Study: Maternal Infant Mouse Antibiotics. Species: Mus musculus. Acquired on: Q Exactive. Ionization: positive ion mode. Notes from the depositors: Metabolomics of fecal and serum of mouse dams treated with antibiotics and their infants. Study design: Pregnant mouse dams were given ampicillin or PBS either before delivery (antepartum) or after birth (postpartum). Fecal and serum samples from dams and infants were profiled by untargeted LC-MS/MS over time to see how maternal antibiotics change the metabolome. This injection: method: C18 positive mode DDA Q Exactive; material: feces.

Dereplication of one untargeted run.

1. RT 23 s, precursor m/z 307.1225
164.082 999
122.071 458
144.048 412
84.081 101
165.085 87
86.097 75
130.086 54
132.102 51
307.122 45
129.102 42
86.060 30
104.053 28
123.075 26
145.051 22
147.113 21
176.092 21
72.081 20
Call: C14H19N4O2S+; most likely C14H19N4O2S as [M]+. No structure assigned. Likely class: Diazines. Confidence 0.96.
Ranked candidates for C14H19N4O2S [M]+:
- CC(=O)Nc1nc(C)ncc1C[n+]1csc(CCO)c1C (in silico) (0.20)
- CC(=O)OCCc1sc[n+](Cc2cnc(C)nc2N)c1C (0.09)
- CC(=O)Nc1ccc(C[n+]2csc(CCO)c2C)c(N)n1 (0.03)
- something else (0.68)
Peak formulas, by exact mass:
- m/z 84.081 C5H10N+
- m/z 86.097 C5H12N+
- m/z 122.071 C6H8N3+ (loss of C8H11NO2S)
- m/z 129.102 C6H13N2O+ (loss of C8H6N2OS)
- m/z 130.086 C6H12NO2+ (loss of C8H7N3S)
- m/z 132.102 C6H14NO2+ (loss of C8H5N3S)
- m/z 144.048 C6H10NOS+ (loss of C8H9N3O)
- m/z 164.082 C8H10N3O+ (loss of C6H9NOS)
- m/z 307.122 C14H19N4O2S+ (precursor)

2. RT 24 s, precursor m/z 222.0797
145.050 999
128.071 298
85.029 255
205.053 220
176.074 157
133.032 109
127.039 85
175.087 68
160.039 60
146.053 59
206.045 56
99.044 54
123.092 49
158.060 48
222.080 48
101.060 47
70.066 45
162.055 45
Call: Best ion formula, uncertain: C8H16NO4S+. Confidence 0.70.
Peak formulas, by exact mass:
- m/z 70.066 C4H8N+ (loss of C4H8O4S)
- m/z 85.029 C4H5O2+ (loss of C4H11NO2S)
- m/z 99.044 C5H7O2+ (loss of C3H9NO2S)
- m/z 101.060 C5H9O2+ (loss of C3H7NO2S)
- m/z 127.039 C6H7O3+ (loss of C2H9NOS)
- m/z 128.071 C6H10NO2+ (loss of C2H6O2S)
- m/z 133.032 C5H9O2S+ (loss of C3H7NO2)
- m/z 145.050 C6H9O4+ (loss of C2H7NS)
- m/z 176.074 C7H14NO2S+ (loss of CH2O2)
- m/z 205.053 C8H13O4S+ (loss of NH3)
- m/z 222.080 C8H16NO4S+ (precursor)

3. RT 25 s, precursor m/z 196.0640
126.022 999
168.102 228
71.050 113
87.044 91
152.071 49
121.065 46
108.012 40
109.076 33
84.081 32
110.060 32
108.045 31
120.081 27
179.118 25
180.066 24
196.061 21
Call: C6H14NO4S+; most likely C6H13NO4S as [M+H]+. No structure assigned. Confidence 0.93.
Ranked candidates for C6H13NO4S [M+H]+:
- 2-(butanoylamino)ethanesulfonic acid, CCCC(=O)NCCS(=O)(=O)O (in silico) (0.21)
- something else (0.79)
Peak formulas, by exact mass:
- m/z 71.050 C4H7O+ (loss of C2H7NO3S)
- m/z 87.044 C4H7O2+ (loss of C2H7NO2S)
- m/z 108.012 C2H6NO2S+ (loss of C4H8O2)
- m/z 126.022 C2H8NO3S+ (loss of C4H6O)

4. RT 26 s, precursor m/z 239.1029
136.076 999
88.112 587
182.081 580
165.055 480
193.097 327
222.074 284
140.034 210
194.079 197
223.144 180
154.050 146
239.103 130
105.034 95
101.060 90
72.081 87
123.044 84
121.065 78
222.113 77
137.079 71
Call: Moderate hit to Gly-Tyr, NCC(=O)NC(Cc1ccc(O)cc1)C(=O)O; C11H14N2O4 as [M+H]+. The formula is firmer than the structure. Class: Organic acids and derivatives > Carboxylic acids and derivatives.
Peak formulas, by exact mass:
- m/z 72.081 C4H10N+ (loss of C7H5NO4)
- m/z 121.065 C8H9O+ (loss of C3H6N2O3)
- m/z 123.044 C7H7O2+ (loss of C4H8N2O2)
- m/z 136.076 C8H10NO+ (loss of C3H5NO3)
- m/z 140.034 C6H6NO3+ (loss of C5H9NO)
- m/z 165.055 C9H9O3+ (loss of C2H6N2O)
- m/z 182.081 C9H12NO3+ (loss of C2H3NO)
- m/z 193.097 C10H13N2O2+ (loss of CH2O2)
- m/z 239.103 C11H15N2O4+ (precursor)

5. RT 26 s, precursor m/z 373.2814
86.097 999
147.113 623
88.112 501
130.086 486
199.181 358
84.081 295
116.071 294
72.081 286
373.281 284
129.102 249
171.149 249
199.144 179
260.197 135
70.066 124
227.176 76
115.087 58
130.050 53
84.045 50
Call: [M+H]+ of C18H36N4O4. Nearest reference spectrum isoleucylisoleucyllysine, CCC(C)C(N)C(=O)NC(C(=O)NC(CCCCN)C(=O)O)C(C)CC; the fit is partial, so an isomer is as likely.
Peak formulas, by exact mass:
- m/z 70.066 C4H8N+
- m/z 72.081 C4H10N+
- m/z 84.045 C4H6NO+
- m/z 84.081 C5H10N+
- m/z 86.097 C5H12N+
- m/z 116.071 C5H10NO2+
- m/z 129.102 C6H13N2O+
- m/z 130.050 C5H8NO3+
- m/z 130.086 C6H12NO2+
- m/z 147.113 C6H15N2O2+
- m/z 199.181 C11H23N2O+ (loss of C7H14N2O3)
- m/z 227.176 C12H23N2O2+ (loss of C6H14N2O2)
- m/z 260.197 C12H26N3O3+ (loss of C6H11NO)
- m/z 373.281 C18H37N4O4+ (precursor)

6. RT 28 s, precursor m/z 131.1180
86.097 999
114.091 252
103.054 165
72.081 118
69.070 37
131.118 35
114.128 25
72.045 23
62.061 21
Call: The ion is C6H15N2O+. Likely class: Carboxylic acids and derivatives. Possibly formed in the source. Confidence 1.00.
Peak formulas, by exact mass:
- m/z 72.081 C4H10N+ (loss of C2H5NO)
- m/z 86.097 C5H12N+ (loss of CH3NO)
- m/z 114.091 C6H12NO+ (loss of NH3)
- m/z 131.118 C6H15N2O+ (precursor)

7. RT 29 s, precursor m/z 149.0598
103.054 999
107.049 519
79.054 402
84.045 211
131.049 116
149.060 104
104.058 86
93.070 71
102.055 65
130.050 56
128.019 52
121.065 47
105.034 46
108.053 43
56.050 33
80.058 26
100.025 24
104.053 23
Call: The ion is C9H9O2+. Possibly formed in the source. Confidence 1.00.
Peak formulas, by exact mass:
- m/z 79.054 C6H7+ (loss of C3H2O2)
- m/z 93.070 C7H9+ (loss of C2O2)
- m/z 103.054 C8H7+ (loss of CH2O2)
- m/z 105.034 C7H5O+ (loss of C2H4O)
- m/z 107.049 C7H7O+ (loss of C2H2O)
- m/z 121.065 C8H9O+ (loss of CO)
- m/z 131.049 C9H7O+ (loss of H2O)
- m/z 149.060 C9H9O2+ (precursor)

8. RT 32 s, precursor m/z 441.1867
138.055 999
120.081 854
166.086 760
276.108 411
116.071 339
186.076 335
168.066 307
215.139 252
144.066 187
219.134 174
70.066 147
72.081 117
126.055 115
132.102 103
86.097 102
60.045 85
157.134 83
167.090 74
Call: C20H29N2O9+; most likely C20H28N2O9 as [M+H]+. No structure assigned. Confidence 0.94.
Peak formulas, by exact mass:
- m/z 60.045 C2H6NO+
- m/z 70.066 C4H8N+
- m/z 72.081 C4H10N+
- m/z 86.097 C5H12N+
- m/z 116.071 C5H10NO2+
- m/z 120.081 C8H10N+
- m/z 126.055 C6H8NO2+
- m/z 132.102 C6H14NO2+
- m/z 138.055 C7H8NO2+
- m/z 144.066 C6H10NO3+
- m/z 157.134 C8H17N2O+
- m/z 166.086 C9H12NO2+
- m/z 168.066 C8H10NO3+
- m/z 186.076 C8H12NO4+
- m/z 215.139 C10H19N2O3+
- m/z 219.134 C9H19N2O4+
- m/z 276.108 C11H18NO7+ (loss of C9H11NO2)

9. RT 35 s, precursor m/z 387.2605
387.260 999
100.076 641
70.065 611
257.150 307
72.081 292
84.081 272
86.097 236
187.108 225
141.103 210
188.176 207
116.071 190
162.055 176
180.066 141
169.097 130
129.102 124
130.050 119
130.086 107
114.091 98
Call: C18H35N4O5+; most likely C18H34N4O5 as [M+H]+. No structure assigned. Likely class: Carboxylic acids and derivatives. Confidence 0.95.
Peak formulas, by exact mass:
- m/z 70.065 C4H8N+
- m/z 72.081 C4H10N+
- m/z 84.081 C5H10N+
- m/z 86.097 C5H12N+
- m/z 100.076 C5H10NO+
- m/z 114.091 C6H12NO+
- m/z 116.071 C5H10NO2+
- m/z 129.102 C6H13N2O+
- m/z 130.050 C5H8NO3+
- m/z 130.086 C6H12NO2+
- m/z 141.103 C7H13N2O+
- m/z 162.055 C9H8NO2+
- m/z 169.097 C8H13N2O2+
- m/z 180.066 C9H10NO3+
- m/z 187.108 C8H15N2O3+
- m/z 188.176 C9H22N3O+ (loss of C9H13NO4)
- m/z 257.150 C12H21N2O4+ (loss of C6H14N2O)
- m/z 387.260 C18H35N4O5+ (precursor)

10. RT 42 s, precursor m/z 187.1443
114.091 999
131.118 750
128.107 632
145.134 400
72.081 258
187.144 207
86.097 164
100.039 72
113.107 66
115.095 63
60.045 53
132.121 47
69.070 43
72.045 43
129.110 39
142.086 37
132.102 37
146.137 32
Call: The ion is C9H19N2O2+. Likely class: Carboxylic acids and derivatives. Confidence 1.00.
Peak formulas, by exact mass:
- m/z 60.045 C2H6NO+ (loss of C7H13NO)
- m/z 69.070 C5H9+ (loss of C4H10N2O2)
- m/z 72.045 C3H6NO+ (loss of C6H13NO)
- m/z 72.081 C4H10N+ (loss of C5H9NO2)
- m/z 86.097 C5H12N+ (loss of C4H7NO2)
- m/z 100.039 C4H6NO2+ (loss of C5H13N)
- m/z 113.107 C6H13N2+ (loss of C3H6O2)
- m/z 114.091 C6H12NO+ (loss of C3H7NO)
- m/z 128.107 C7H14NO+ (loss of C2H5NO)
- m/z 131.118 C6H15N2O+ (loss of C3H4O)
- m/z 145.134 C7H17N2O+ (loss of C2H2O)
- m/z 187.144 C9H19N2O2+ (precursor)

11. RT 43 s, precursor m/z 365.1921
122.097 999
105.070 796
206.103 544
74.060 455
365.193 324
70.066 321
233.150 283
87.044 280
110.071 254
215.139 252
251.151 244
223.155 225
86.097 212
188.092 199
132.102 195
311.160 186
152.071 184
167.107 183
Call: C15H29N2O8+; most likely C15H28N2O8 as [M+H]+. No structure assigned. Confidence 0.79.
Peak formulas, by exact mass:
- m/z 70.066 C4H8N+
- m/z 74.060 C3H8NO+
- m/z 86.097 C5H12N+
- m/z 87.044 C4H7O2+
- m/z 105.070 C8H9+
- m/z 122.097 C8H12N+
- m/z 132.102 C6H14NO2+
- m/z 152.071 C8H10NO2+
- m/z 167.107 C10H15O2+ (loss of C5H14N2O6)
- m/z 188.092 C8H14NO4+ (loss of C7H15NO4)
- m/z 206.103 C8H16NO5+ (loss of C7H13NO3)
- m/z 215.139 C10H19N2O3+ (loss of C5H10O5)
- m/z 233.150 C10H21N2O4+ (loss of C5H8O4)
- m/z 311.160 C15H23N2O5+ (loss of 3 H2O)
- m/z 365.193 C15H29N2O8+ (precursor)

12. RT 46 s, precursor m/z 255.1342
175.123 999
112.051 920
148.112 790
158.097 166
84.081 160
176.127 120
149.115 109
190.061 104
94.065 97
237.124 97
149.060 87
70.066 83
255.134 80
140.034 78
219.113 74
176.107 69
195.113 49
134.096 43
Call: The ion is C12H19N2O4+. Confidence 0.98.
Peak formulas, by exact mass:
- m/z 70.066 C4H8N+ (loss of C8H11NO4)
- m/z 84.081 C5H10N+ (loss of C7H9NO4)
- m/z 94.065 C6H8N+ (loss of C6H11NO4)
- m/z 134.096 C9H12N+ (loss of C3H7NO4)
- m/z 140.034 C6H6NO3+ (loss of C6H13NO)
- m/z 148.112 C10H14N+ (loss of C2H5NO4)
- m/z 149.060 C9H9O2+ (loss of C3H10N2O2)
- m/z 158.097 C11H12N+ (loss of CH7NO4)
- m/z 175.123 C11H15N2+ (loss of CH4O4)
- m/z 176.107 C11H14NO+ (loss of CH5NO3)
- m/z 195.113 C10H15N2O2+ (loss of C2H4O2)
- m/z 219.113 C12H15N2O2+ (loss of 2 H2O)
- m/z 237.124 C12H17N2O3+ (loss of H2O)
- m/z 255.134 C12H19N2O4+ (precursor)

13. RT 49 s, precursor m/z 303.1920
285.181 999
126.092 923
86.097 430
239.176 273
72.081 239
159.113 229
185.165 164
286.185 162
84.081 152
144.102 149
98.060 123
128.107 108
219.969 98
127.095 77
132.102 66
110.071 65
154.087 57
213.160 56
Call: C14H27N2O5+; most likely C14H26N2O5 as [M+H]+. No structure assigned. Likely class: Carboxylic acids and derivatives. Confidence 0.96.
Peak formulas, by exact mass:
- m/z 72.081 C4H10N+
- m/z 84.081 C5H10N+
- m/z 86.097 C5H12N+
- m/z 98.060 C5H8NO+
- m/z 126.092 C7H12NO+ (loss of C7H15NO4)
- m/z 128.107 C7H14NO+ (loss of C7H13NO4)
- m/z 132.102 C6H14NO2+ (loss of C8H13NO3)
- m/z 144.102 C7H14NO2+ (loss of C7H13NO3)
- m/z 154.087 C8H12NO2+ (loss of C6H15NO3)
- m/z 159.113 C7H15N2O2+ (loss of C7H12O3)
- m/z 185.165 C10H21N2O+ (loss of C4H6O4)
- m/z 213.160 C11H21N2O2+ (loss of C3H6O3)
- m/z 239.176 C13H23N2O2+ (loss of CH2O2 + H2O)
- m/z 285.181 C14H25N2O4+ (loss of H2O)

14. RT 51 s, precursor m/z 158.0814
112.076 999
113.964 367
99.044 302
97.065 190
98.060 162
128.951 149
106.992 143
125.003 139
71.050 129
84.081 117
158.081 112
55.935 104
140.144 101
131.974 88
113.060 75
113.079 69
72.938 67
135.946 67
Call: C7H12NO3+; most likely C7H11NO3 as [M+H]+. No structure assigned. Confidence 0.90.
Peak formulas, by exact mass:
- m/z 71.050 C4H7O+ (loss of C3H5NO2)
- m/z 84.081 C5H10N+ (loss of C2H2O3)
- m/z 97.065 C6H9O+ (loss of CH3NO2)
- m/z 98.060 C5H8NO+ (loss of C2H4O2)
- m/z 99.044 C5H7O2+ (loss of C2H5NO)
- m/z 112.076 C6H10NO+ (loss of CH2O2)
- m/z 113.060 C6H9O2+ (loss of CH3NO)
- m/z 158.081 C7H12NO3+ (precursor)

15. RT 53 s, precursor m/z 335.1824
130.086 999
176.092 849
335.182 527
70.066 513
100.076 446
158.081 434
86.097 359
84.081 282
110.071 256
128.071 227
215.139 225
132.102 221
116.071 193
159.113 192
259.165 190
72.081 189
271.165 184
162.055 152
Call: C14H27N2O7+; most likely C14H26N2O7 as [M+H]+. No structure assigned. Confidence 0.91.
Peak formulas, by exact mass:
- m/z 70.066 C4H8N+
- m/z 72.081 C4H10N+
- m/z 84.081 C5H10N+
- m/z 86.097 C5H12N+
- m/z 100.076 C5H10NO+
- m/z 116.071 C5H10NO2+
- m/z 128.071 C6H10NO2+
- m/z 130.086 C6H12NO2+
- m/z 132.102 C6H14NO2+
- m/z 158.081 C7H12NO3+ (loss of C7H15NO4)
- m/z 159.113 C7H15N2O2+ (loss of C7H12O5)
- m/z 162.055 C9H8NO2+ (loss of C5H19NO5)
- m/z 176.092 C7H14NO4+ (loss of C7H13NO3)
- m/z 215.139 C10H19N2O3+ (loss of C4H8O4)
- m/z 259.165 C12H23N2O4+ (loss of C2H4O3)
- m/z 271.165 C13H23N2O4+ (loss of CH2O2 + H2O)
- m/z 335.182 C14H27N2O7+ (precursor)

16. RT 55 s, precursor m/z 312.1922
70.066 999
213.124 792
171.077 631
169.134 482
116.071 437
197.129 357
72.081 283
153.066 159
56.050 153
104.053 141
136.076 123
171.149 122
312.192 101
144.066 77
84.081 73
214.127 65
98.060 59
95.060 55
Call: Level 3: C15H25N3O4 | [M+H]+ | Val-pro-pro or isomer | CC(C)C(N)C(=O)N1CCCC1C(=O)N1CCCC1C(=O)O. (Organic Polymers > Polypeptides).
Peak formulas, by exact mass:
- m/z 70.066 C4H8N+
- m/z 72.081 C4H10N+
- m/z 116.071 C5H10NO2+ (loss of C10H16N2O2)
- m/z 169.134 C9H17N2O+ (loss of C6H9NO3)
- m/z 197.129 C10H17N2O2+ (loss of C5H9NO2)
- m/z 213.124 C10H17N2O3+ (loss of C5H9NO)
- m/z 312.192 C15H26N3O4+ (precursor)

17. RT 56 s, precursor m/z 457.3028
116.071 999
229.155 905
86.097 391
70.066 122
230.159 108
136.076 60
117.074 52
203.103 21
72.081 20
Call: The ion is C22H41N4O6+. Likely class: Carboxylic acids and derivatives. Confidence 0.99.
Peak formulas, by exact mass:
- m/z 70.066 C4H8N+
- m/z 86.097 C5H12N+
- m/z 116.071 C5H10NO2+
- m/z 136.076 C8H10NO+
- m/z 229.155 C11H21N2O3+

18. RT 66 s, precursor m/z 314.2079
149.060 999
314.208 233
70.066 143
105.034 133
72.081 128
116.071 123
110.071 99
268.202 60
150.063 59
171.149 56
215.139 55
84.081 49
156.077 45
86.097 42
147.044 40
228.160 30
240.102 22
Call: C15H28N3O4+; most likely C15H27N3O4 as [M+H]+. No structure assigned. Confidence 0.96.
Ranked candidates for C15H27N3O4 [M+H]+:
- Val-Val-Pro, CC(C)C(N)C(=O)NC(C(=O)N1CCCC1C(=O)O)C(C)C (0.28)
- something else (0.72)
Peak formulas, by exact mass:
- m/z 70.066 C4H8N+
- m/z 72.081 C4H10N+
- m/z 84.081 C5H10N+
- m/z 86.097 C5H12N+
- m/z 105.034 C7H5O+
- m/z 110.071 C5H8N3+
- m/z 116.071 C5H10NO2+ (loss of C10H18N2O2)
- m/z 149.060 C9H9O2+ (loss of C6H19N3O2)
- m/z 156.077 C6H10N3O2+ (loss of C9H18O2)
- m/z 171.149 C9H19N2O+ (loss of C6H9NO3)
- m/z 215.139 C10H19N2O3+ (loss of C5H9NO)
- m/z 268.202 C14H26N3O2+ (loss of CH2O2)
- m/z 314.208 C15H28N3O4+ (precursor)

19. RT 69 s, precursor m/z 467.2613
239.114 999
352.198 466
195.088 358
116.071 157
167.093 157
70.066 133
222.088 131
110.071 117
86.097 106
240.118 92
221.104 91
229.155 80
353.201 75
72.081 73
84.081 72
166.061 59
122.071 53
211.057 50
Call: C21H35N6O6+; most likely C21H34N6O6 as [M+H]+. No structure assigned. Likely class: Polypeptides. Confidence 0.98.
Peak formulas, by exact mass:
- m/z 70.066 C4H8N+
- m/z 72.081 C4H10N+
- m/z 84.081 C5H10N+
- m/z 86.097 C5H12N+
- m/z 110.071 C5H8N3+
- m/z 116.071 C5H10NO2+
- m/z 122.071 C6H8N3+
- m/z 166.061 C7H8N3O2+
- m/z 167.093 C7H11N4O+
- m/z 195.088 C8H11N4O2+
- m/z 211.057 C6H7N6O3+
- m/z 221.104 C10H13N4O2+
- m/z 222.088 C10H12N3O3+
- m/z 229.155 C11H21N2O3+
- m/z 239.114 C10H15N4O3+
- m/z 352.198 C16H26N5O4+ (loss of C5H9NO2)

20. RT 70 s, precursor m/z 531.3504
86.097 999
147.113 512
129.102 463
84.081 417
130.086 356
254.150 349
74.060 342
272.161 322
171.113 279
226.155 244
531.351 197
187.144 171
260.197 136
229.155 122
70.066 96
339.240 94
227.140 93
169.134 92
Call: C24H47N6O7+; most likely C24H46N6O7 as [M+H]+. No structure assigned. Likely class: Polypeptides. Confidence 0.93.
Peak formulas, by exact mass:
- m/z 70.066 C4H8N+
- m/z 74.060 C3H8NO+
- m/z 84.081 C5H10N+
- m/z 86.097 C5H12N+
- m/z 129.102 C6H13N2O+
- m/z 130.086 C6H12NO2+
- m/z 147.113 C6H15N2O2+
- m/z 169.134 C9H17N2O+
- m/z 171.113 C8H15N2O2+
- m/z 187.144 C9H19N2O2+
- m/z 226.155 C11H20N3O2+
- m/z 227.140 C11H19N2O3+
- m/z 229.155 C11H21N2O3+
- m/z 254.150 C12H20N3O3+
- m/z 260.197 C12H26N3O3+
- m/z 272.161 C12H22N3O4+
- m/z 339.240 C17H31N4O3+ (loss of C7H16N2O4)
- m/z 531.351 C24H47N6O7+ (precursor)
